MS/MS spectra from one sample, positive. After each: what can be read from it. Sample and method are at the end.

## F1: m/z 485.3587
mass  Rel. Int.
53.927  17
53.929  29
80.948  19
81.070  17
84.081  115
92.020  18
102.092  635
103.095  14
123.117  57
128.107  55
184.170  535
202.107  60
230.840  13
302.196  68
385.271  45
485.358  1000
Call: Peaks explained: 184.170 C11H22NO+, 102.092 C5H12NO+. Likely formula C26H48N2O6 ([M+H]+, ion C26H49N2O6+). Class: Piperidines. Estimated probability 0.97. Observed at 96 s.
Structure candidates for C26H48N2O6 [M+H]+, most likely first: CC1(C)CC(OC(=O)CCC(=O)OC2CC(C)(C)N(CCO)C(C)(C)C2)CC(C)(C)N1CCO: 0.49; CCON1C(C)(C)CC(OC(=O)CCC(=O)OC2CC(C)(C)N(OCC)C(C)(C)C2)CC1(C)C: 0.05; other: 0.46

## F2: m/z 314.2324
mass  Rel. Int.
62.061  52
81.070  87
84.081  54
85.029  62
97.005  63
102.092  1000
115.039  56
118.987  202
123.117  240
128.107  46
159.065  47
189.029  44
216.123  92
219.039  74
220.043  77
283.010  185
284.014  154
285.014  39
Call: Main product ions: 123.117 C9H15+, 102.092 C5H12NO+, 85.029 C4H5O2+, 81.070 C6H9+. Composition C17H32NO4+; not identified further. Estimated probability 0.93. Observed at 106 s.

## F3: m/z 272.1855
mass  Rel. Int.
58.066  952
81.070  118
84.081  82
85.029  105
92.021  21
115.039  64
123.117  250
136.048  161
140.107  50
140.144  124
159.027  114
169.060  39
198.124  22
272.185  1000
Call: Fragment formulas: 123.117 C9H15+, 58.066 C3H8N+. Likely formula C14H25NO4 ([M+H]+, ion C14H26NO4+). Class: Fatty Acyls. Estimated probability 0.94. Observed at 107 s.
Structure candidates for C14H25NO4 [M+H]+, most likely first: COC(=O)CCC(=O)OC1CC(C)(C)NC(C)(C)C1: 0.25; CC1(C)CC(OC(=O)CCCC(=O)O)CC(C)(C)N1: 0.23; CC(CC(=O)OC1CC(C)(C)NC(C)(C)C1)C(=O)O: 0.04; other: 0.48

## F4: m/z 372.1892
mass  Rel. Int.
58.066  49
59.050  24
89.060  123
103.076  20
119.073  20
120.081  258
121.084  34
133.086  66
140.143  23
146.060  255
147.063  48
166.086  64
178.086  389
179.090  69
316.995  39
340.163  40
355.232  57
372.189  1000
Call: Composition C18H27N3NaO4+; not identified further. Another ion of the same compound would help confirm this. Estimated probability 0.93. Observed at 109 s.

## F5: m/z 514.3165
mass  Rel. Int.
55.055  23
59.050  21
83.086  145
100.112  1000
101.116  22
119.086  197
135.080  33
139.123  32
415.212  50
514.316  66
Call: Assigned ions: 119.086 C9H11+, 100.112 C6H14N+, 83.086 C6H11+. Best ion formula, uncertain: C30H44NO6+. Estimated probability 0.81. Observed at 126 s.

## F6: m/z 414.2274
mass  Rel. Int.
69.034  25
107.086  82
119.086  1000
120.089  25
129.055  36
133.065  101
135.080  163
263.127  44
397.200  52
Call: Fragments: 135.080 C9H11O+, 133.065 C9H9O+, 119.086 C9H11+. Likely formula C24H28O5 ([M+NH4]+, ion C24H32NO5+). Estimated probability 0.94. Observed at 149 s.

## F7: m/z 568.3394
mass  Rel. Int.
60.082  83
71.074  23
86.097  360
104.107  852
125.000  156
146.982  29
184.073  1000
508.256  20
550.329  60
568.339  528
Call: Assigned ions: 184.073 C5H15NO4P+, 104.107 C5H14NO+. Composition C30H51NO7P+; not identified further. Class: Glycerophospholipids. Estimated probability 1.00. Observed at 182 s.

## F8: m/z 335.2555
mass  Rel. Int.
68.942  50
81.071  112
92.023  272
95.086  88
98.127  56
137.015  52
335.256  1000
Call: Composition C19H36NaO3+; not identified further. Another ion of the same compound would help confirm this. Estimated probability 0.98. Observed at 284 s.

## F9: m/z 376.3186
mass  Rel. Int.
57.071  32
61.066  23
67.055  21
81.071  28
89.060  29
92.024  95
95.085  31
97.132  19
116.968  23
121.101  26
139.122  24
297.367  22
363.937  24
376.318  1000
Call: Composition C22H43NNaO2+; not identified further. Another ion of the same compound would help confirm this. Estimated probability 0.96. Observed at 285 s.

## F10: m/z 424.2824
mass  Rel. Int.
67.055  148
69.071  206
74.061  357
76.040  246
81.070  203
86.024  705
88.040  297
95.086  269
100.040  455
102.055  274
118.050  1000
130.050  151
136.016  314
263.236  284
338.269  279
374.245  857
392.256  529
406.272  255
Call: Peaks explained: 392.256 C19H39NO5P+, 374.245 C19H37NO4P+, 118.050 C4H8NO3+, 100.040 C4H6NO2+, 86.024 C3H4NO2+, 74.061 C3H8NO+. Precursor ion composition C20H43NO6P+; no structure assigned. Observed at 293 s.

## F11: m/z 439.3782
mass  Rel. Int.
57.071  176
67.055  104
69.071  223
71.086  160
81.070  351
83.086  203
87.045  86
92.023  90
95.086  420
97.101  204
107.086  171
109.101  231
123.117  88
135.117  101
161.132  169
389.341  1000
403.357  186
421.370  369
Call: Fragments: 421.370 C27H49O3+, 389.341 C26H45O2+, 95.086 C7H11+. Likely formula C27H50O4 ([M+H]+, ion C27H51O4+). Estimated probability 0.86. Observed at 347 s.

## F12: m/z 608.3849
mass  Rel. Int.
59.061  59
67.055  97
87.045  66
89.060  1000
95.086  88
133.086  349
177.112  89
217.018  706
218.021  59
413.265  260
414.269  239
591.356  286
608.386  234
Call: Fragments: 177.112 C8H17O4+, 133.086 C6H13O3+, 89.060 C4H9O2+, 67.055 C5H7+. Composition C26H58NO14+; not identified further. Class: Organooxygen compounds. Estimated probability 0.94. Observed at 383 s.

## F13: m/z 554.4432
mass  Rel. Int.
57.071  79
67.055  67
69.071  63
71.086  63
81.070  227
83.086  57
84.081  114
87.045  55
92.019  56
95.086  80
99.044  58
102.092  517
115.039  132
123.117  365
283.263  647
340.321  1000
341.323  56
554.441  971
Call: Fragments: 340.321 C21H42NO2+, 283.263 C18H35O2+, 123.117 C9H15+, 102.092 C5H12NO+. Composition C32H60NO6+; not identified further. Class: Fatty Acyls. Estimated probability 0.96. Observed at 633 s.

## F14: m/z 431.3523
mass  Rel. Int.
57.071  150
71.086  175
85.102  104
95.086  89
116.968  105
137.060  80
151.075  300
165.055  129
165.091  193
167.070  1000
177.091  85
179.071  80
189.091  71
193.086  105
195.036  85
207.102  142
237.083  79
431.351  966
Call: Fragments: 167.070 C9H11O3+, 165.091 C10H13O2+, 151.075 C9H11O2+, 71.086 C5H11+. Composition C28H47O3+; not identified further. Class: Prenol lipids. Estimated probability 0.99. Observed at 638 s.

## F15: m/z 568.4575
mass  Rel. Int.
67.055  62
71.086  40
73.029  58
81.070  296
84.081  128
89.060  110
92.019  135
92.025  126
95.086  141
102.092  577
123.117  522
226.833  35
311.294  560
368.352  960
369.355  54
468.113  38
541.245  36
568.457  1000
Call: Likely formula C33H61NO6 ([M+H]+, ion C33H62NO6+). Class: Fatty Acyls. Estimated probability 0.95. Observed at 690 s.
Structure candidates for C33H61NO6 [M+H]+, most likely first: CCCCCCCCCCCCCCCCCC(=O)OCCN1C(C)(C)CC(OC(=O)CCC(=O)O)CC1(C)C (in silico): 0.22; other: 0.78

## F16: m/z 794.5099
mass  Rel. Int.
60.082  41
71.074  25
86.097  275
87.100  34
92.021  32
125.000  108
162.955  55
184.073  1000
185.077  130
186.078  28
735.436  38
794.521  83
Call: Lipid PC 34:3 (C42H78NO8P, [M+K]+); chains and positions are not fixed. Another ion of the same compound would help confirm this. Estimated probability 0.91. Observed at 707 s.

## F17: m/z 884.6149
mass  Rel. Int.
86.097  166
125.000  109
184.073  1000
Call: Peaks explained: 184.073 C5H15NO4P+, 125.000 C2H6O4P+, 86.097 C5H12N+. Level 3: PC 44:9 | C52H86NO8P | [M+H]+. Observed at 812 s.

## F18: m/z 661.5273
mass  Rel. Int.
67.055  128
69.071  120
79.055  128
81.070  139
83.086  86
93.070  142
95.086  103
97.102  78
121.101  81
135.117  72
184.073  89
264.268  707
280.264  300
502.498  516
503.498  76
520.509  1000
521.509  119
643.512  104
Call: Peaks explained: 520.509 C34H66NO2+, 502.498 C34H64NO+. Composition C36H74N2O6P+; not identified further. Class: Organic phosphoric acids and derivatives. Estimated probability 1.00. Observed at 830 s.

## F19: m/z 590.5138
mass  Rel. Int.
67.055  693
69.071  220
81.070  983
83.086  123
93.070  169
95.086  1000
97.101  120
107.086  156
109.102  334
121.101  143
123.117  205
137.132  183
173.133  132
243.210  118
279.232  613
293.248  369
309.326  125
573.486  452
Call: Assigned ions: 293.248 C19H33O2+, 109.102 C8H13+, 95.086 C7H11+, 81.070 C6H9+, 69.071 C5H9+, 67.055 C5H7+. Likely formula C37H64O4 ([M+NH4]+, ion C37H68NO4+). Estimated probability 0.79. Observed at 857 s.
Structure candidates for C37H64O4 [M+NH4]+, most likely first: octadeca-9,12-dienoyloxymethyl octadeca-9,12-dienoate, CCCCCC=CCC=CCCCCCCCC(=O)OCOC(=O)CCCCCCCC=CCC=CCCCCC: 0.06; CCCCCC=CCC=CCCCCCCCC(=O)OC(C=CCC=CCCCCCC)CCCCCCC(=O)O: 0.04; other: 0.90

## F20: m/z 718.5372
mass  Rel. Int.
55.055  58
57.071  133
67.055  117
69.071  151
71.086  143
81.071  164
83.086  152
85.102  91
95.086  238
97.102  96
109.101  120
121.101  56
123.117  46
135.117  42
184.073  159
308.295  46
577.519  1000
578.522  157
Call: Fragments: 577.519 C37H69O4+, 184.073 C5H15NO4P+, 95.086 C7H11+, 81.071 C6H9+. Composition C39H77NO8P+; not identified further. Class: Glycerophospholipids. Estimated probability 0.98. Observed at 894 s.

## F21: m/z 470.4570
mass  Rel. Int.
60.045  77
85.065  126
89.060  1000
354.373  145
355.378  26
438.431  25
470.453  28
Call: Best ion formula, uncertain: C29H60NO3+. Estimated probability 0.88. Observed at 921 s.

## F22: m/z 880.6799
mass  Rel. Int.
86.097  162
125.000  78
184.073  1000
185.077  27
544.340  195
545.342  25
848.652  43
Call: Peaks explained: 544.340 C28H51NO7P+, 184.073 C5H15NO4P+, 125.000 C2H6O4P+, 86.097 C5H12N+. Composition C51H95NO8P+; not identified further. Class: Glycerophospholipids. Estimated probability 1.00. Observed at 932 s.

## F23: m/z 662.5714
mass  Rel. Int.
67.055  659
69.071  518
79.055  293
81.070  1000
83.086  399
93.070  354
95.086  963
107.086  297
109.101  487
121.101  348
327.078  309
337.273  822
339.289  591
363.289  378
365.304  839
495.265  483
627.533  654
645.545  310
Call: Fragments: 95.086 C7H11+, 81.070 C6H9+, 69.071 C5H9+, 67.055 C5H7+. diacylglycerol; DG 38:4; C41H72O5; [M+NH4]+. Only the total of carbons and double bonds is known. Observed at 937 s.

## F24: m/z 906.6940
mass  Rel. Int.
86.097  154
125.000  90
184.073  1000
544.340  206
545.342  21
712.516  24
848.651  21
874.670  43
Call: Fragment formulas: 874.670 C52H93NO7P+, 544.340 C28H51NO7P+, 184.073 C5H15NO4P+, 125.000 C2H6O4P+, 86.097 C5H12N+. Composition C53H97NO8P+; not identified further. Class: Glycerophospholipids. Estimated probability 0.98. Observed at 938 s.

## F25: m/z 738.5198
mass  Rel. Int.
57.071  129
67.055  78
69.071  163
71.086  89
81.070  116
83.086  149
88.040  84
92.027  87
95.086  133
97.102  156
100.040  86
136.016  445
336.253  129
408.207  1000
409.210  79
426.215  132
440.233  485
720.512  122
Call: Peaks explained: 440.233 C21H27FN9O+, 408.207 C20H23FN9+, 97.102 C7H13+, 69.071 C5H9+. C40H65FN9O3+ fits the precursor and fragments; [M+H]+ of C40H64FN9O3. Structure not assigned. Observed at 965 s.

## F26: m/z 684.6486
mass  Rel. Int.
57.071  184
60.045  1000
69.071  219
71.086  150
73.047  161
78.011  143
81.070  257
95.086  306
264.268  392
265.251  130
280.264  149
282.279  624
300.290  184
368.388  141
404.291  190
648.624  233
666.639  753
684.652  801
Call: Main product ions: 282.279 C18H36NO+, 60.045 C2H6NO+. Likely formula C42H85NO5 ([M+H]+, ion C42H86NO5+). Class: Sphingolipids. Estimated probability 0.95. Observed at 999 s.

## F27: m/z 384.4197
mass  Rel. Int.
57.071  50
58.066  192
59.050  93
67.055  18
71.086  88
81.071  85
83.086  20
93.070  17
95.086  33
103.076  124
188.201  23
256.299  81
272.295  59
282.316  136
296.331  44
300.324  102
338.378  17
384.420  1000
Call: Peaks explained: 282.316 C19H40N+, 59.050 C3H7O+, 58.066 C3H8N+. Composition C25H54NO+; not identified further. Estimated probability 0.98. Observed at 1012 s.

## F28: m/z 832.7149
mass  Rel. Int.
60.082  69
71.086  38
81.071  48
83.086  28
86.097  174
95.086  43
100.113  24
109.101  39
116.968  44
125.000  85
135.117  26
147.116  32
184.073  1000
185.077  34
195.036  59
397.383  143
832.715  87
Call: Fragments: 184.073 C5H15NO4P+, 86.097 C5H12N+. Lipid: PC O-40:0 (C48H98NO7P, [M+H]+). Only the total of carbons and double bonds is known. Observed at 1036 s.

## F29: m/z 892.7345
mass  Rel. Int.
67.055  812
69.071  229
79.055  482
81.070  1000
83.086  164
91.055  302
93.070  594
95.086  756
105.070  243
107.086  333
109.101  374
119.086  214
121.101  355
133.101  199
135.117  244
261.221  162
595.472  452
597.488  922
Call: Peaks explained: 597.488 C39H65O4+, 95.086 C7H11+, 93.070 C7H9+, 81.070 C6H9+, 79.055 C6H7+, 67.055 C5H7+. Likely formula C57H94O6 ([M+NH4]+, ion C57H98NO6+). Class: Glycerolipids. Estimated probability 0.94. Observed at 1041 s.

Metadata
Organism or sample type: Homo sapiens
Mass spectrometer: Q-Exactive MS
Study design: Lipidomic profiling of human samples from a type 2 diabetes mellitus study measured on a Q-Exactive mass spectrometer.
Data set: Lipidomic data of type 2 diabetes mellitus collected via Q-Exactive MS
Tags: metabolomics
